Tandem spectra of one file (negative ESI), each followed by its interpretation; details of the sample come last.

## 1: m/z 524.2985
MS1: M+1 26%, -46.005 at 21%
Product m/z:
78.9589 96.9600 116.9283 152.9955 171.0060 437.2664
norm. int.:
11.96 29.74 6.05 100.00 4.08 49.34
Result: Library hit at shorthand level: LPS 18:0 | C24H48NO9P | [M-H]-. (lysophosphatidylserine). Retention time: 287 s. Energy setting: 30.
Peak formulas, by exact mass: m/z 437.2664 C21H42O7P- loss of C3H5NO2 | m/z 171.0060 C3H8O6P- | m/z 152.9955 C3H6O5P- | m/z 78.9589 O3P-

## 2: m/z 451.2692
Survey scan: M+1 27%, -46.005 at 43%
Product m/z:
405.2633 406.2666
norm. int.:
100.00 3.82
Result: Ion formula C25H39O7-; adduct and structure open. Class: Steroids and steroid derivatives. Retention time: 288 s. Energy setting: 30.
Peak formulas, by exact mass: m/z 405.2633 C24H37O5- loss of CH2O2

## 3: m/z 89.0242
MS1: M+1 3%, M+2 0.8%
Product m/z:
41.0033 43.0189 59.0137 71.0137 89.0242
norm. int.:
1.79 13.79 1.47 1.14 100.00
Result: Ion formula C3H5O3-; adduct and structure open. Retention time: 288 s. Energy setting: 30.
Peak formulas, by exact mass: m/z 89.0242 C3H5O3- (precursor) | m/z 71.0137 C3H3O2- loss of H2O | m/z 59.0137 C2H3O2- loss of CH2O | m/z 43.0189 C2H3O- loss of CH2O2 | m/z 41.0033 C2HO- loss of CH4O2

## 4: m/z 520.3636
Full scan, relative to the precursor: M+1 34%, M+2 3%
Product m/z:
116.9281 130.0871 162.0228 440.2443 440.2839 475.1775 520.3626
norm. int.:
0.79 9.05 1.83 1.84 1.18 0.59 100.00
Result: Ion C30H50NO6-, likely [M-H]- of C30H51NO6; structure open. Class: Steroids and steroid derivatives. Retention time: 288 s. Energy setting: 30.
Structure candidates for C30H51NO6 [M-H]-, most likely first: 0.18 Leucocholic acid, CC(C)CC(NC(=O)CCC(C)C1CCC2C3C(O)CC4CC(O)CCC4(C)C3CC(O)C12C)C(=O)O | 0.04 CC(C)CC(NC(=O)CCC(C)C1CCC2C3C(O)C(O)C4CC(O)CCC4(C)C3CCC12C)C(=O)O (in silico) | 0.03 CC(CCC(=O)NCCCCCC(=O)O)C1CCC2C3C(O)CC4CC(O)CCC4(C)C3CC(O)C12C | 0.03 Ile-CA, CCC(C)C(NC(=O)CCC(C)C1CCC2C3C(O)CC4CC(O)CCC4(C)C3CC(O)C12C)C(=O)O | 0.72 none of these
Peak formulas, by exact mass: m/z 520.3626 C30H50NO6- (precursor) | m/z 130.0871 C6H12NO2-

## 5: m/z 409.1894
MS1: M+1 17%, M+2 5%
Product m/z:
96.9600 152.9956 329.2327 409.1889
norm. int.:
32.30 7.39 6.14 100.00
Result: Ion C18H33O8S-, likely [M-H]- of C18H34O8S; structure open. Retention time: 289 s. Energy setting: 30.
Structure candidates for C18H34O8S [M-H]-, most likely first: 0.08 O=C(O)CCCCCCCCC(CCCCCCCC(=O)O)OS(=O)(=O)O (in silico) | 0.04 O=C(O)CCCCCCCCCCCCCCCC(OS(=O)(=O)O)C(=O)O (in silico) | 0.88 none of these
Peak formulas, by exact mass: m/z 409.1889 C18H33O8S- (precursor) | m/z 329.2327 C18H33O5- loss of SO3 | m/z 96.9600 HO4S-

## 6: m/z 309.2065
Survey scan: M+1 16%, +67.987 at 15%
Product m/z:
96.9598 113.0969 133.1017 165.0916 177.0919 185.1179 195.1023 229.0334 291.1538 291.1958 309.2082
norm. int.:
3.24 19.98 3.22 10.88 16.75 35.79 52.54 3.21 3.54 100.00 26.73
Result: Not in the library, but it fragments like 13,14-dihydro-15-keto Prostaglandin E1 (CCCCCC(=O)CCC1C(O)CC(=O)C1CCCCCCC(=O)O) offset by -44.0262 = -C2H4O. (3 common, 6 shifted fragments) That gives C18H30O4 ([M-H]-). The link is tentative. Retention time: 289 s. Energy setting: 30.
Peak formulas, by exact mass: m/z 309.2082 C18H29O4- (precursor) | m/z 291.1958 C18H27O3- loss of H2O | m/z 195.1023 C11H15O3- | m/z 185.1179 C10H17O3- | m/z 177.0919 C11H13O2- | m/z 165.0916 C10H13O2- | m/z 133.1017 C10H13- | m/z 113.0969 C7H13O-

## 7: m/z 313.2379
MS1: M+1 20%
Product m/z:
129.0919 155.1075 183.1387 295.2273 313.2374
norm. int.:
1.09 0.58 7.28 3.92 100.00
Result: Ion formula C18H33O4-; adduct and structure open. Class: Fatty Acyls. Possibly formed in the source. Retention time: 290 s. Energy setting: 30.
Peak formulas, by exact mass: m/z 313.2374 C18H33O4- (precursor) | m/z 295.2273 C18H31O3- loss of H2O | m/z 183.1387 C11H19O2- | m/z 155.1075 C9H15O2- | m/z 129.0919 C7H13O2-

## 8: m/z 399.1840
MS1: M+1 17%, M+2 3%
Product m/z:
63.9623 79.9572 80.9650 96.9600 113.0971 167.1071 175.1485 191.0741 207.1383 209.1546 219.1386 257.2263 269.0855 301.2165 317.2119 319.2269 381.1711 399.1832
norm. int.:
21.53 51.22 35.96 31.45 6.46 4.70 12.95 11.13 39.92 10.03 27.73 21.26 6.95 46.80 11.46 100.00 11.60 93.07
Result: Ion C20H31O6S-, likely [M-H]- of C20H32O6S; structure open. Retention time: 290 s. Energy setting: 30.
Peak formulas, by exact mass: m/z 399.1832 C20H31O6S- (precursor) | m/z 319.2269 C20H31O3- loss of SO3 | m/z 317.2119 C20H29O3- loss of H2O3S | m/z 301.2165 C20H29O2- loss of H2O4S | m/z 269.0855 C13H17O4S- | m/z 257.2263 C19H29- | m/z 219.1386 C14H19O2- | m/z 209.1546 C13H21O2- | m/z 207.1383 C13H19O2- | m/z 191.0741 C8H15O3S- | m/z 175.1485 C13H19- | m/z 167.1071 C10H15O2- | m/z 113.0971 C7H13O- | m/z 96.9600 HO4S- | m/z 80.9650 HO3S-

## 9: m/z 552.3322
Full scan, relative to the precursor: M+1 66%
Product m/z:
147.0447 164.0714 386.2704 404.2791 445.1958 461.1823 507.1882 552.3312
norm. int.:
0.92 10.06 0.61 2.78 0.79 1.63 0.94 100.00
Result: Ion C33H46NO6-, likely [M-H]- of C33H47NO6; structure open. Class: Steroids and steroid derivatives. Retention time: 290 s. Energy setting: 30.
Structure candidates for C33H47NO6 [M-H]-, most likely first: 0.12 CC(CCC(=O)NC(Cc1ccccc1)C(=O)O)C1CCC2C3C(=O)C(O)C4CC(O)CCC4(C)C3CCC12C (in silico) | 0.09 CC(CCC(=O)NC(Cc1ccccc1)C(=O)O)C1CCC2C3C(O)CC4CC(O)CCC4(C)C3CC(=O)C12C (in silico) | 0.79 none of these
Peak formulas, by exact mass: m/z 552.3312 C33H46NO6- (precursor) | m/z 404.2791 C24H38NO4- | m/z 386.2704 C24H36NO3- | m/z 164.0714 C9H10NO2- | m/z 147.0447 C9H7O2-

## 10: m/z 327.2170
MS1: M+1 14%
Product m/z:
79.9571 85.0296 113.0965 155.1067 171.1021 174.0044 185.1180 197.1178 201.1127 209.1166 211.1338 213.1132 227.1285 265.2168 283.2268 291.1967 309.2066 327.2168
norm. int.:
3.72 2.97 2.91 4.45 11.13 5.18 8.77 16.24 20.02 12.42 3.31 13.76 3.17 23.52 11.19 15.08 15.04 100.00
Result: Ion formula C18H31O5-; adduct and structure open. Retention time: 290 s. Energy setting: 30.
Peak formulas, by exact mass: m/z 327.2168 C18H31O5- (precursor) | m/z 309.2066 C18H29O4- loss of H2O | m/z 291.1967 C18H27O3- loss of 2 H2O | m/z 283.2268 C17H31O3- loss of CO2 | m/z 265.2168 C17H29O2- loss of CH2O3 | m/z 227.1285 C12H19O4- | m/z 213.1132 C11H17O4- | m/z 211.1338 C12H19O3- | m/z 201.1127 C10H17O4- | m/z 197.1178 C11H17O3- | m/z 185.1180 C10H17O3- | m/z 171.1021 C9H15O3- | m/z 155.1067 C9H15O2- | m/z 113.0965 C7H13O- | m/z 85.0296 C4H5O2-

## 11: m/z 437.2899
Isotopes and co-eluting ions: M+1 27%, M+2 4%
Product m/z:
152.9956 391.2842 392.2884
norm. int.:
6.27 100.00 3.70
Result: Ion formula C25H41O6-; adduct and structure open. Class: Steroids and steroid derivatives. Retention time: 291 s. Energy setting: 30.
Peak formulas, by exact mass: m/z 391.2842 C24H39O4- loss of CH2O2

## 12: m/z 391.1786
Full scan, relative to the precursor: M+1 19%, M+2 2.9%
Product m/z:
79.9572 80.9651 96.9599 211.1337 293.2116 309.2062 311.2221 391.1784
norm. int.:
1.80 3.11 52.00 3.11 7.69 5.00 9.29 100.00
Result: Ion C18H31O7S-, likely [M-H]- of C18H32O7S; structure open. Retention time: 291 s. Energy setting: 30.
Peak formulas, by exact mass: m/z 391.1784 C18H31O7S- (precursor) | m/z 311.2221 C18H31O4- loss of SO3 | m/z 309.2062 C18H29O4- loss of H2O3S | m/z 293.2116 C18H29O3- loss of H2O4S | m/z 211.1337 C12H19O3- | m/z 96.9599 HO4S- | m/z 80.9651 HO3S-

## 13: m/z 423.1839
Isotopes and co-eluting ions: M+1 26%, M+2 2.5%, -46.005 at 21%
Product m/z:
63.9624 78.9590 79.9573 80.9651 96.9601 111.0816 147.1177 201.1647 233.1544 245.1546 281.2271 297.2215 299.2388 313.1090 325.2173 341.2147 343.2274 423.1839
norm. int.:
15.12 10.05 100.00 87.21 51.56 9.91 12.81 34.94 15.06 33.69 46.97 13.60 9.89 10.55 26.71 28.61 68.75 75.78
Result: Ion formula C22H31O6S-; adduct and structure open. Retention time: 291 s. Energy setting: 30.
Peak formulas, by exact mass: m/z 423.1839 C22H31O6S- (precursor) | m/z 343.2274 C22H31O3- loss of SO3 | m/z 325.2173 C22H29O2- loss of H2O4S | m/z 297.2215 C21H29O- | m/z 281.2271 C21H29- | m/z 245.1546 C16H21O2- | m/z 233.1544 C15H21O2- | m/z 201.1647 C15H21- | m/z 147.1177 C11H15- | m/z 111.0816 C7H11O- | m/z 96.9601 HO4S- | m/z 80.9651 HO3S-

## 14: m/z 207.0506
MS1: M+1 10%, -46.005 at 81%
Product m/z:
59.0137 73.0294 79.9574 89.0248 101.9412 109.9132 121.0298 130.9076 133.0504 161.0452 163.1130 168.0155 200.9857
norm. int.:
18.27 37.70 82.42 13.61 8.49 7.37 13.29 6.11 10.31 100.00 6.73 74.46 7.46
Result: Ion formula C7H11O7-; adduct and structure open. Retention time: 291 s. Energy setting: 30.
Peak formulas, by exact mass: m/z 161.0452 C6H9O5- loss of CH2O2 | m/z 133.0504 C5H9O4- loss of C2H2O3 | m/z 89.0248 C3H5O3- | m/z 73.0294 C3H5O2- | m/z 59.0137 C2H3O2-

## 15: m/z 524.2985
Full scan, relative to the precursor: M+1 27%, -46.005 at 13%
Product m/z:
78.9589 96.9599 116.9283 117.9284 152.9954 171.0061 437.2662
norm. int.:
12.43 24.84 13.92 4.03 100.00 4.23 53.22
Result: Lipid LPS 18:0 (C24H48NO9P, [M-H]-), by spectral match. Belongs to lysophosphatidylserine. Retention time: 292 s. Energy setting: 30.
Peak formulas, by exact mass: m/z 437.2662 C21H42O7P- loss of C3H5NO2 | m/z 171.0061 C3H8O6P- | m/z 152.9954 C3H6O5P- | m/z 78.9589 O3P-

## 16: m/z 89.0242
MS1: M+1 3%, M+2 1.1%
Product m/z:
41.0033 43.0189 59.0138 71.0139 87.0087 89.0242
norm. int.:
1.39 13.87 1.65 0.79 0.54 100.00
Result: Ion formula C3H5O3-; adduct and structure open. Possibly formed in the source. Retention time: 292 s. Energy setting: 30.
Peak formulas, by exact mass: m/z 89.0242 C3H5O3- (precursor) | m/z 71.0139 C3H3O2- loss of H2O | m/z 59.0138 C2H3O2- loss of CH2O | m/z 43.0189 C2H3O- loss of CH2O2 | m/z 41.0033 C2HO- loss of CH4O2

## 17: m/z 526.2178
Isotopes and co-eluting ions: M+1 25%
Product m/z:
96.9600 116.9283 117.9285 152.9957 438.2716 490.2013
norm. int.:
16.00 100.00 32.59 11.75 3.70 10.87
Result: No annotation. Retention time: 294 s. Energy setting: 30.

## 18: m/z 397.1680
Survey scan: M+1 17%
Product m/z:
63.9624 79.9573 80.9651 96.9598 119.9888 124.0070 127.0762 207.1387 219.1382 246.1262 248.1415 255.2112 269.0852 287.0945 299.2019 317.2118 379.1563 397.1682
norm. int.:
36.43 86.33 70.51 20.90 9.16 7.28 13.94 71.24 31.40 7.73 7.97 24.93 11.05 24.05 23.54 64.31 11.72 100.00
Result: Ion C20H29O6S-, likely [M-H]- of C20H30O6S; structure open. Retention time: 295 s. Energy setting: 30.
Peak formulas, by exact mass: m/z 397.1682 C20H29O6S- (precursor) | m/z 317.2118 C20H29O3- loss of SO3 | m/z 299.2019 C20H27O2- loss of H2O4S | m/z 287.0945 C13H19O5S- | m/z 269.0852 C13H17O4S- | m/z 255.2112 C19H27- | m/z 219.1382 C14H19O2- | m/z 207.1387 C13H19O2- | m/z 127.0762 C7H11O2- | m/z 96.9598 HO4S- | m/z 80.9651 HO3S-

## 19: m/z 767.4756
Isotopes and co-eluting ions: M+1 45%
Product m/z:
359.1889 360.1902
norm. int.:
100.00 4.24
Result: No annotation. Retention time: 295 s. Energy setting: 30.

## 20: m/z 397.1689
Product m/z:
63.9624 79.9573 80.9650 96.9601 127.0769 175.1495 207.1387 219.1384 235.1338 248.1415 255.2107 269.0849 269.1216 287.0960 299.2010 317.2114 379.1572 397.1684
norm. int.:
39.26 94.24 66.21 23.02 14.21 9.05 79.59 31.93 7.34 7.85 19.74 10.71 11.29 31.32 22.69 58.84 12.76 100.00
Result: Ion C20H29O6S-, likely [M-H]- of C20H30O6S; structure open. Retention time: 295 s. Energy setting: 30.
Peak formulas, by exact mass: m/z 397.1684 C20H29O6S- (precursor) | m/z 379.1572 C20H27O5S- loss of H2O | m/z 317.2114 C20H29O3- loss of SO3 | m/z 299.2010 C20H27O2- loss of H2O4S | m/z 287.0960 C13H19O5S- | m/z 269.1216 C14H21O3S- | m/z 269.0849 C13H17O4S- | m/z 255.2107 C19H27- | m/z 235.1338 C14H19O3- | m/z 219.1384 C14H19O2- | m/z 207.1387 C13H19O2- | m/z 175.1495 C13H19- | m/z 127.0769 C7H11O2- | m/z 96.9601 HO4S- | m/z 80.9650 HO3S-

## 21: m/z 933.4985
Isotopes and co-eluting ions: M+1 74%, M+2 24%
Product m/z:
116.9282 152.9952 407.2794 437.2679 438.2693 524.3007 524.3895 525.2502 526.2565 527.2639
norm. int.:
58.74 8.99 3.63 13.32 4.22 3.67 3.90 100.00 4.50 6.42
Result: No annotation. Retention time: 295 s. Energy setting: 30.

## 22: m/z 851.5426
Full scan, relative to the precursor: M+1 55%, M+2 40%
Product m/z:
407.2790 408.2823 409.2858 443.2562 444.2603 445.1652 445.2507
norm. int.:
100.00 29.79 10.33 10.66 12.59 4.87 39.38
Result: Ion formula C48H80ClO10-; adduct and structure open. Another ion of the same compound would help confirm this. Retention time: 296 s. Energy setting: 30.
Peak formulas, by exact mass: m/z 445.2507 C27H38ClO3- | m/z 443.2562 C24H40ClO5- | m/z 407.2790 C24H39O5-

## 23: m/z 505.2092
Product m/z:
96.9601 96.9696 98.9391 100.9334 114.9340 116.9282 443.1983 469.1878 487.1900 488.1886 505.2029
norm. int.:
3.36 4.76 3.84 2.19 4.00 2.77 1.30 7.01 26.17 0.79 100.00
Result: Not annotated. Retention time: 296 s. Energy setting: 30.

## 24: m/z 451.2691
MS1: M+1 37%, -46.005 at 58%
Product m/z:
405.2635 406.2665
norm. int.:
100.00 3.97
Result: Ion formula C25H39O7-; adduct and structure open. Class: Steroids and steroid derivatives. Retention time: 296 s. Energy setting: 30.
Peak formulas, by exact mass: m/z 405.2635 C24H37O5- loss of CH2O2

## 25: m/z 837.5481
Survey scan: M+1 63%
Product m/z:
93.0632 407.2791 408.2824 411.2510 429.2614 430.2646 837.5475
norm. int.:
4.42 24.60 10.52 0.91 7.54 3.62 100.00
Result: Ion formula C48H78NaO10-; adduct and structure open. Another ion of the same compound would help confirm this. Retention time: 296 s. Energy setting: 30.
Peak formulas, by exact mass: m/z 837.5475 C48H78NaO10- (precursor) | m/z 429.2614 C24H38NaO5- | m/z 407.2791 C24H39O5-

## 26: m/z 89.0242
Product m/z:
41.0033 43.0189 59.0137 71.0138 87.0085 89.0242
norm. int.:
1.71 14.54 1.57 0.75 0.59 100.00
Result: Ion formula C3H5O3-; adduct and structure open. Possibly formed in the source. Retention time: 296 s. Energy setting: 30.
Peak formulas, by exact mass: m/z 89.0242 C3H5O3- (precursor) | m/z 71.0138 C3H3O2- loss of H2O | m/z 59.0137 C2H3O2- loss of CH2O | m/z 43.0189 C2H3O- loss of CH2O2 | m/z 41.0033 C2HO- loss of CH4O2

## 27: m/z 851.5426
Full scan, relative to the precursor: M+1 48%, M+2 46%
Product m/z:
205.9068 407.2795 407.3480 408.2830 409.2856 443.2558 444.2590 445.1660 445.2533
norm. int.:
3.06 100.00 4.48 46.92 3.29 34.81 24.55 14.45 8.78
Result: Ion formula C48H80ClO10-; adduct and structure open. Another ion of the same compound would help confirm this. Retention time: 297 s. Energy setting: 30.
Peak formulas, by exact mass: m/z 445.2533 C33H33O- | m/z 444.2590 C31H37Cl-• | m/z 443.2558 C24H40ClO5- | m/z 407.2795 C24H39O5-

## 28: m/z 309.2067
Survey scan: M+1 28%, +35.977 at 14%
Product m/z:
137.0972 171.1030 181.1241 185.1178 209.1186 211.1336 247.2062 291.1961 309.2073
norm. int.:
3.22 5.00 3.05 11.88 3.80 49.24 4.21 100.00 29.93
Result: Ion formula C18H29O4-; adduct and structure open. Class: Fatty Acyls. Retention time: 298 s. Energy setting: 30.
Peak formulas, by exact mass: m/z 309.2073 C18H29O4- (precursor) | m/z 291.1961 C18H27O3- loss of H2O | m/z 247.2062 C17H27O- loss of CH2O3 | m/z 211.1336 C12H19O3- loss of C6H10O | m/z 185.1178 C10H17O3- | m/z 171.1030 C9H15O3-

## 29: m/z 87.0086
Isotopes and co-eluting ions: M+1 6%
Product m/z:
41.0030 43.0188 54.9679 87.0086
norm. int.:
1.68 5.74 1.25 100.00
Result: Ion formula C3H3O3-; adduct and structure open. Retention time: 299 s. Energy setting: 30.
Peak formulas, by exact mass: m/z 87.0086 C3H3O3- (precursor) | m/z 43.0188 C2H3O- loss of CO2 | m/z 41.0030 C2HO- loss of CH2O2

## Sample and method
Organism or sample type: Mus musculus
MS platform: Thermo Orbitrap Exploris 120
This injection: material: ileal contents; treatment: sodium fluoride (gavage); time: 8 weeks; dose: 24 mg/kg; extract: 80% methanol-water; strain: C57BL/6J
Study: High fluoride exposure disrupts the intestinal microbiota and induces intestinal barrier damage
